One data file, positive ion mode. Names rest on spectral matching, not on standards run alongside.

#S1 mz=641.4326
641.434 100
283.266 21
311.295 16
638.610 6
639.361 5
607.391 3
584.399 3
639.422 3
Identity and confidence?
Unknown. Retention 9.1 min.

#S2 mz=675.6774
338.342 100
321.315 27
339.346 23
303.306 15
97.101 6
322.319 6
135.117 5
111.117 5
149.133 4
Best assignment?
The ion is C44H87N2O2+. Estimated probability 0.99. Retention 9.7 min.
Annotated peaks: 97.101 = C7H13+; 111.117 = C8H15+; 135.117 = C10H15+; 149.133 = C11H17+; 303.306 = C22H39+; 321.315 = C22H41O+; 338.342 = C22H44NO+

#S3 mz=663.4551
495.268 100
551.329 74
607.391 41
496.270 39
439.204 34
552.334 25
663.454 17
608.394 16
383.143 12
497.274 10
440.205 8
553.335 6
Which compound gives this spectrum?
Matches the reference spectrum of Tris(2,4-di-tert-butylphenyl)phosphate. Formula C42H63O4P, ion [M+H]+, structure CC(C)(C)c1ccc(OP(=O)(Oc2ccc(C(C)(C)C)cc2C(C)(C)C)Oc2ccc(C(C)(C)C)cc2C(C)(C)C)c(C(C)(C)C)c1. Retention 11.8 min.
Annotated peaks: 439.204 = C26H32O4P+; 551.329 = C34H48O4P+ (C8H16 lost); 607.391 = C38H56O4P+ (C4H8 lost)

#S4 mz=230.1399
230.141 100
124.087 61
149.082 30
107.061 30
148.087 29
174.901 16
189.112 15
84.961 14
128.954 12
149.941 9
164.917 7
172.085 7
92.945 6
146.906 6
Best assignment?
The ion is C12H16N5+. Class: Diazines. Estimated probability 1.00. Retention 13.3 min.
Annotated peaks: 107.061 = C6H7N2+ (C6H9N3 lost); 124.087 = C6H10N3+ (C6H6N2 lost); 148.087 = C8H10N3+ (C4H6N2 lost); 149.082 = C7H9N4+ (C5H7N lost); 189.112 = C10H13N4+ (C2H3N lost); 230.141 = C12H16N5+ precursor

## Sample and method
Organism: Homo sapiens
Instrument: maXis
Preparation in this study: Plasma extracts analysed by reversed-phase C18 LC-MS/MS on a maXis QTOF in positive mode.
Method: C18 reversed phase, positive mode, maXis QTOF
Material: blood plasma
Data set: ONR - Human-Plasma - QTOF
MassIVE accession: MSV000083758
